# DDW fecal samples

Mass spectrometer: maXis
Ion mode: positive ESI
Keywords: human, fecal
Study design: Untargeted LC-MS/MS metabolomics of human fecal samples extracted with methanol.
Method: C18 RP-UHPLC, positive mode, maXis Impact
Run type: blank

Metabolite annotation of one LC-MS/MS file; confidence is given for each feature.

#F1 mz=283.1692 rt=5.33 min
**dominant (over 50%)** 107.049 [C7H7O+]
**minor (5 to 20%)** 108.051, 133.063, 147.080 [C10H11O+]
**trace (up to 5%)** 121.061, 189.128 [C13H17O+ (C6H6O lost)]
Which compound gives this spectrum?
The ion is C19H23O2+. (p = 1.00).
Possible structures for C19H24O3 [M+H-H2O]+ (probability): Centrolobol, Oc1ccc(CCCCC(O)CCc2ccc(O)cc2)cc1: 0.10 | not listed: 0.90

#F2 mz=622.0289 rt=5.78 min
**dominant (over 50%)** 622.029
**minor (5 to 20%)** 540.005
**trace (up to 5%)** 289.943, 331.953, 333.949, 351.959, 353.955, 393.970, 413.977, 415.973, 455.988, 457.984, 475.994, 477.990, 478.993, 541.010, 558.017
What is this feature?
Unknown.

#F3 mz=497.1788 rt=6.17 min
**dominant (over 50%)** 497.178 [C25H30NaO9+ (precursor)]
**major (20 to 50%)** 233.078 [C11H14NaO4+], 381.094 [C19H18NaO7+]
**minor (5 to 20%)** 277.069
**trace (up to 5%)** 129.052 [C4H10NaO3+], 261.112 [C15H17O4+], 375.144, 382.099
Annotation?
Ion C25H30NaO9+, likely [M+Na]+ of C25H30O9; structure open. Likely class: Benzene and substituted derivatives. (p = 0.90)

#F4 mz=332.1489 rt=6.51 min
**dominant (over 50%)** 149.059 [C9H9O2+]
**major (20 to 50%)** 105.033 [C7H5O+], 197.012, 215.022
**minor (5 to 20%)** 150.063, 160.990, 179.001
Which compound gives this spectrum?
The ion is C18H22NO5+. Likely class: Benzene and substituted derivatives. (p = 0.98)

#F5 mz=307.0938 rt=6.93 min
**dominant (over 50%)** 105.033 [C7H5O+]
**major (20 to 50%)** 163.073
**minor (5 to 20%)** 165.091 [C10H13O2+]
**trace (up to 5%)** 106.037, 164.080
Which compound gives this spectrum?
The ion is C17H16NaO4+. (p = 0.91).
Possible structures for C17H16O4 [M+Na]+ (probability): CC(COC(=O)c1ccccc1)OC(=O)c1ccccc1: 0.50 | not listed: 0.50

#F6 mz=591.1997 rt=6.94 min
**dominant (over 50%)** 307.094 [C17H16NaO4+]
**major (20 to 50%)** 163.076 [C10H11O2+], 308.099
**minor (5 to 20%)** 105.032 [C5H6NaO+]
Which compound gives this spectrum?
The ion is C34H32NaO8+. Likely class: Benzene and substituted derivatives. (p = 0.99)

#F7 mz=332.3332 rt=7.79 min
**dominant (over 50%)** 91.055 [C7H7+], 240.269 [C16H34N+ (C7H8 lost)], 332.333 [C23H42N+ (precursor)]
**minor (5 to 20%)** 58.068, 136.111 [C9H14N+], 241.273
**trace (up to 5%)** 92.059
Best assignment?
Benzyl-dimethyl-tetradecylammonium, CCCCCCCCCCCCCC[N+](C)(C)Cc1ccccc1 or a close isomer (C23H42N, [M]+). Likely class: Benzene and substituted derivatives. (p = 0.96).
Possible structures for C23H42N [M]+ (probability): Benzyl-dimethyl-tetradecylammonium, CCCCCCCCCCCCCC[N+](C)(C)Cc1ccccc1: 0.96 | not listed: 0.04

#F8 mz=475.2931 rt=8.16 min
**dominant (over 50%)** 141.018 [C6H5O4+], 159.029 [C6H7O5+], 169.014 [C7H5O5+], 187.024 [C7H7O6+]
**major (20 to 50%)** 123.008, 303.183
**minor (5 to 20%)** 151.002, 160.033, 170.015, 188.030, 197.008 [C8H5O6+], 197.081 [C10H13O4+], 215.019 [C8H7O7+], 225.077 [C11H13O5+], 243.086 [C11H15O6+], 257.225 [C19H29+], 271.085, 473.328
**trace (up to 5%)** 215.090
What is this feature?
Ion C24H43O9+, likely [M+H]+ of C24H42O9; structure open. Likely class: Carboxylic acids and derivatives. (p = 0.95).
Possible structures for C24H42O9 [M+H]+ (probability): CCCCOC(=O)CC(C(=O)OCCCC)C(C(=O)OCCCC)C(O)C(=O)OCCCC (in silico): 0.12 | not listed: 0.88

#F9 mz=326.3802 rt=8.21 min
**dominant (over 50%)** 326.380 [C22H48N+ (precursor)]
**major (20 to 50%)** 186.222 [C12H28N+]
**trace (up to 5%)** 184.204, 187.225
Best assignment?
Didecyl-dimethylammonium, CCCCCCCCCC[N+](C)(C)CCCCCCCCCC or a close isomer (C22H48N, [M]+). Likely class: Organonitrogen compounds. (p = 0.96).
Possible structures for C22H48N [M]+ (probability): Didecyl-dimethylammonium, CCCCCCCCCC[N+](C)(C)CCCCCCCCCC: 0.96 | not listed: 0.04

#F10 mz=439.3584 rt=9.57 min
**dominant (over 50%)** 439.359 [C30H47O2+ (precursor)]
**minor (5 to 20%)** 107.085 [C8H11+], 123.118 [C9H15+], 149.096 [C10H13O+], 233.193, 287.238 [C20H31O+]
**trace (up to 5%)** 95.087 [C7H11+], 109.101 [C8H13+], 121.102 [C9H13+], 123.080 [C8H11O+], 133.099, 135.116 [C10H15+], 137.133 [C10H17+], 147.117 [C11H15+], 149.133 [C11H17+], 151.113, 163.114, 163.148 [C12H19+], 175.148 [C13H19+], 187.148 [C14H19+], 191.143 [C13H19O+], 193.160 [C13H21O+], 205.159 [C14H21O+], 207.174 [C14H23O+], 233.156, 301.218 [C20H29O2+], 343.264 [C23H35O2+ (C7H12 lost)], 421.347 [C30H45O+ (H2O lost)]
What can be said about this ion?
Ion C30H47O2+, likely [M+H]+ of C30H46O2; structure open. Likely class: Prenol lipids. (p = 0.84).
Possible structures for C30H46O2 [M+H]+ (probability): Olean-12-ene-3,11-dione, CC1(C)CCC2(C)CCC3(C)C(=CC(=O)C4C5(C)CCC(=O)C(C)(C)C5CCC43C)C2C1: 0.06 | CC1CCC2(C)CCC3(C)C(=CC(=O)C4C5(C)CCC(=O)C(C)(C)C5CCC43C)C2C1C: 0.04 | CC1(CO)CCC2(C)CCC3(C)C(=CC(=O)C4C5(C)CC=CC(C)(C)C5CCC43C)C2C1: 0.04 | not listed: 0.86

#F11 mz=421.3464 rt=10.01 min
**dominant (over 50%)** 149.023, 217.159 [C15H21O+]
**major (20 to 50%)** 173.133 [C13H17+], 175.147 [C13H19+]
**minor (5 to 20%)** 95.086 [C7H11+], 109.100 [C8H13+], 119.084, 121.100, 123.115, 133.101 [C10H13+], 135.115, 145.102 [C11H13+], 147.117 [C11H15+], 150.027, 159.117 [C12H15+], 161.097 [C11H13O+], 171.120, 174.139, 175.110, 176.150, 191.179 [C14H23+], 199.146, 203.144 [C14H19O+], 218.165, 225.163 [C17H21+], 243.174 [C17H23O+], 403.347, 421.348 [C30H45O+ (precursor)]
Annotation?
The ion is C30H45O+. (p = 0.98)

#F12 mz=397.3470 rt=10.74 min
**dominant (over 50%)** 397.347 [C28H45O+ (precursor)]
**minor (5 to 20%)** 95.086 [C7H11+], 107.085 [C8H11+], 109.100, 119.084, 135.118 [C10H15+], 145.101 [C11H13+], 147.115, 149.094, 149.133 [C11H17+], 157.099, 159.116, 161.096 [C11H13O+], 163.112 [C11H15O+], 163.147, 175.112 [C12H15O+], 261.261
**trace (up to 5%)** 81.071, 109.064, 121.101 [C9H13+], 131.085 [C10H11+], 137.129, 143.083, 147.079, 176.117, 177.165, 185.133 [C14H17+], 191.180 [C14H23+]
Which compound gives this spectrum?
The ion is C28H45O+. Likely class: Steroids and steroid derivatives. (p = 1.00)

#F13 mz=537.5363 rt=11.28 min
**dominant (over 50%)** 264.268 [C18H34N+], 282.280 [C18H36NO+]
**major (20 to 50%)** 265.270
**minor (5 to 20%)** 252.273, 281.297 [C18H37N2+], 283.283, 299.308, 365.167
**trace (up to 5%)** 253.270, 309.105, 381.799, 426.799
What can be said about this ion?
The ion is C34H69N2O2+. Another ion of the same compound would help confirm this. (p = 0.95)

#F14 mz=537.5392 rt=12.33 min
**dominant (over 50%)** 282.279 [C18H36NO+]
**major (20 to 50%)** 283.281, 299.307 [C18H39N2O+]
**minor (5 to 20%)** 281.296 [C18H37N2+], 310.307, 336.806, 381.804, 408.793, 426.806, 537.536 [C34H69N2O2+ (precursor)]
**trace (up to 5%)** 300.309, 309.105
Which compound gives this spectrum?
Ion C34H69N2O2+, likely [M+H]+ of C34H68N2O2; structure open. Likely class: Fatty Acyls. (p = 0.98).
Possible structures for C34H68N2O2 [M+H]+ (probability): N-[2-(hexadecanoylamino)ethyl]hexadecanamide, CCCCCCCCCCCCCCCC(=O)NCCNC(=O)CCCCCCCCCCCCCCC: 0.55 | not listed: 0.45
